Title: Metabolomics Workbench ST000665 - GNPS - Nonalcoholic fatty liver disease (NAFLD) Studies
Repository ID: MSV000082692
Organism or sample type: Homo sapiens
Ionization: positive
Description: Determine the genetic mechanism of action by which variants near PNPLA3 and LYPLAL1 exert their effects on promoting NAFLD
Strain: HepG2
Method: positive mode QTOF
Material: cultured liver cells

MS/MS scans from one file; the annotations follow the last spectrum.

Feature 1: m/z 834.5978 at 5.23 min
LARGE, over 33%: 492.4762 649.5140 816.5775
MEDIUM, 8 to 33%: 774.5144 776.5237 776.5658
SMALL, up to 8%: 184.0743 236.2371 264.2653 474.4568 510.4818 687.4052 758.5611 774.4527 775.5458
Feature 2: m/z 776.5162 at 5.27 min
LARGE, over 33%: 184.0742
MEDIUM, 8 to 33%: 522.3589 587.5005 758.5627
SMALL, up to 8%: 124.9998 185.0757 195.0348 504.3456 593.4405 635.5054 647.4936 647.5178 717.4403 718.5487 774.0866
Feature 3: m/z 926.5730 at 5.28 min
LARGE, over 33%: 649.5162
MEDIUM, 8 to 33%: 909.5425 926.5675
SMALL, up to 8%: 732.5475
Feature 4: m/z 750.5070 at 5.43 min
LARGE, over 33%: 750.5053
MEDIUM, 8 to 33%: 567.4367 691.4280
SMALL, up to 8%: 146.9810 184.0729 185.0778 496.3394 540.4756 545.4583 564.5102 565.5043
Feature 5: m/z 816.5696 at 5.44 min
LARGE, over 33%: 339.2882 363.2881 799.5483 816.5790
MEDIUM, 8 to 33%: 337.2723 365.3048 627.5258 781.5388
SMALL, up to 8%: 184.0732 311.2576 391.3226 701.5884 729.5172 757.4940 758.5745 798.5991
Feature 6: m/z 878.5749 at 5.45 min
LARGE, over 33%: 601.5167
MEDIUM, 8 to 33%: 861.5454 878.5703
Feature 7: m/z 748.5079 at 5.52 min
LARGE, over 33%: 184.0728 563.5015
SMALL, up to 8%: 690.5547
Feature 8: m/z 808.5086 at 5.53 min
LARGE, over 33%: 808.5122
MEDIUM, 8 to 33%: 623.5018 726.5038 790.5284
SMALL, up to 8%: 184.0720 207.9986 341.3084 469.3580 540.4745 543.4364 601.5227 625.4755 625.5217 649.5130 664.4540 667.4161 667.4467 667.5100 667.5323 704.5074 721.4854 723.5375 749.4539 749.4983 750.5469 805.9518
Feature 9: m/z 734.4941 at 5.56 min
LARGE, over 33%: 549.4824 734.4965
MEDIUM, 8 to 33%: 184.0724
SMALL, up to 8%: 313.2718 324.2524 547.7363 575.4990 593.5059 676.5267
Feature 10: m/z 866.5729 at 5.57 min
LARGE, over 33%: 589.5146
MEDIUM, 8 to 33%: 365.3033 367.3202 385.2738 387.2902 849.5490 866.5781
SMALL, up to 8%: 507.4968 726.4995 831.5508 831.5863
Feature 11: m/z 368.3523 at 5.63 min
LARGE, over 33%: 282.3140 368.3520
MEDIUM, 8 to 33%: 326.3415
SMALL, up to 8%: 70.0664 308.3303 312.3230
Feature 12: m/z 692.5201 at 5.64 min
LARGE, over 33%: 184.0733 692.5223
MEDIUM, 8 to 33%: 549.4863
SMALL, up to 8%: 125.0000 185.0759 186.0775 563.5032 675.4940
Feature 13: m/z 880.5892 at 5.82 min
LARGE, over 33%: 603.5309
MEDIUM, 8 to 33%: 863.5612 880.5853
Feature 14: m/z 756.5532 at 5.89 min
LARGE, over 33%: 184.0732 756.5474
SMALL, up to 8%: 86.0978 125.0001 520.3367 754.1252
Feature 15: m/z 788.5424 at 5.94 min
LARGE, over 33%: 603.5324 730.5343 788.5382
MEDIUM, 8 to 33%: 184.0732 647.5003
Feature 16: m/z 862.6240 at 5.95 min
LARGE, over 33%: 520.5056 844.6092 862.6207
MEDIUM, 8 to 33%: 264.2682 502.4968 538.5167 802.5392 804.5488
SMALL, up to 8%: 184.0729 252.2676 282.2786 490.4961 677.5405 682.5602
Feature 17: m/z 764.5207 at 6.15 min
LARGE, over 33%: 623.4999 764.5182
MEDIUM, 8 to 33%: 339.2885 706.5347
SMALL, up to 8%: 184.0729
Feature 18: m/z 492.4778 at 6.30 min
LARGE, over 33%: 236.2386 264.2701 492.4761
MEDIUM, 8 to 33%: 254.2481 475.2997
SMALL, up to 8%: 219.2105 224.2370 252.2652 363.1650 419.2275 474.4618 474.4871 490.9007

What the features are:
1 (834.5978): C44H84NO13+; most likely C44H83NO13 as [M+H]+. No structure assigned.
Peak formulas, by exact mass: 236.2371 = C16H30N+ | 492.4762 = C32H62NO2+ | 774.5144 = C41H74O13+•
2 (776.5162): [M+H]+ of PC 36:7, C44H74NO8P (rule-based lipid annotation).
Peak formulas, by exact mass: 184.0742 = C5H15NO4P+ | 504.3456 = C26H51NO6P+ | 587.5005 = C38H67O4+
3 (926.5730): C49H85NO13P+; most likely C49H81O13P as [M+NH4]+. No structure assigned. Likely class: Glycerophospholipids.
4 (750.5070): C40H74NNaO8P+; most likely C40H74NO8P as [M+Na]+. No structure assigned. Likely class: Glycerophospholipids.
Peak formulas, by exact mass: 146.9810 = C2H5NaO4P+ | 691.4280 = C37H65NaO8P+ (loss of C3H9N) | 750.5053 = C40H74NNaO8P+ precursor
5 (816.5696): C44H83NO10P+; most likely C44H79O10P as [M+NH4]+. No structure assigned. Likely class: Glycerophospholipids.
Peak formulas, by exact mass: 184.0732 = C5H15NO4P+ | 337.2723 = C21H37O3+ | 339.2882 = C21H39O3+ | 363.2881 = C23H39O3+ | 365.3048 = C23H41O3+ | 781.5388 = C44H78O9P+ (loss of H2O + NH3) | 799.5483 = C44H80O10P+ (loss of NH3) | 816.5790 = C44H83NO10P+ precursor
6 (878.5749): C45H85NO13P+; most likely C45H81O13P as [M+NH4]+. No structure assigned.
Peak formulas, by exact mass: 601.5167 = C39H69O4+ | 861.5454 = C45H82O13P+ (loss of NH3) | 878.5703 = C45H85NO13P+ precursor
7 (748.5079): [M+H]+ of PS 33:1, C39H74NO10P (rule-based lipid annotation).
Peak formulas, by exact mass: 563.5015 = C36H67O4+
8 (808.5086): Lipid PS 36:3 (C42H76NO10P, [M+Na]+); chains and positions are not fixed. This ion alone may not settle the call.
Peak formulas, by exact mass: 207.9986 = C3H8NNaO6P+ | 601.5227 = C39H69O4+ | 667.4161 = C40H60O6P+ | 808.5122 = C42H76NNaO10P+ precursor
9 (734.4941): C38H73NO10P+; most likely C38H72NO10P as [M+H]+. No structure assigned.
Peak formulas, by exact mass: 184.0724 = C5H15NO4P+ | 593.5059 = C37H70O3P+ | 734.4965 = C38H73NO10P+ precursor
10 (866.5729): [M+NH4]+ of PI 35:2, C44H81O13P (rule-based lipid annotation).
Peak formulas, by exact mass: 365.3033 = C23H41O3+ | 367.3202 = C23H43O3+ | 387.2902 = C25H39O3+ | 849.5490 = C44H82O13P+ (loss of NH3) | 866.5781 = C44H85NO13P+ precursor
11 (368.3523): The ion is C23H46NO2+.
Peak formulas, by exact mass: 282.3140 = C19H40N+ (loss of C4H6O2) | 308.3303 = C21H42N+ (loss of C2H4O2) | 326.3415 = C21H44NO+ (loss of C2H2O) | 368.3520 = C23H46NO2+ precursor
12 (692.5201): Lipid: PC 29:0 (C37H74NO8P, [M+H]+).
Peak formulas, by exact mass: 184.0733 = C5H15NO4P+ | 549.4863 = C35H65O4+ | 692.5223 = C37H75NO8P+ precursor
13 (880.5892): C45H87NO13P+; most likely C45H83O13P as [M+NH4]+. No structure assigned. Likely class: Glycerophospholipids.
Peak formulas, by exact mass: 863.5612 = C45H84O13P+ (loss of NH3) | 880.5853 = C45H87NO13P+ precursor
14 (756.5532): Level 3: PC 34:3 | C42H78NO8P | [M+H]+.
Peak formulas, by exact mass: 125.0001 = C2H6O4P+ | 184.0732 = C5H15NO4P+ | 756.5474 = C42H79NO8P+ precursor
15 (788.5424): C42H79NO10P+; most likely C42H78NO10P as [M+H]+. No structure assigned.
Peak formulas, by exact mass: 184.0732 = C5H15NO4P+ | 603.5324 = C39H71O4+ | 647.5003 = C36H72O7P+ | 730.5343 = C40H77NO8P+ (loss of C2H2O2) | 788.5382 = C42H79NO10P+ precursor
16 (862.6240): [M+H]+ of C46H87NO13. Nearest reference: Hex2Cer 18:1;O2/16:0; the fit is partial.
Peak formulas, by exact mass: 264.2682 = C18H34N+ | 282.2786 = C18H36NO+ | 502.4968 = C34H64NO+ | 520.5056 = C34H66NO2+ | 538.5167 = C34H68NO3+ | 844.6092 = C46H86NO12+ (loss of H2O) | 862.6207 = C46H88NO13+ precursor
17 (764.5207): Lipid: PE 38:6 (C43H74NO8P, [M+H]+).
Peak formulas, by exact mass: 339.2885 = C21H39O3+ | 764.5182 = C43H75NO8P+ precursor
18 (492.4778): The ion is C32H62NO2+.
Peak formulas, by exact mass: 224.2370 = C15H30N+ | 236.2386 = C16H30N+ | 254.2481 = C16H32NO+ | 264.2701 = C18H34N+ | 492.4761 = C32H62NO2+ precursor
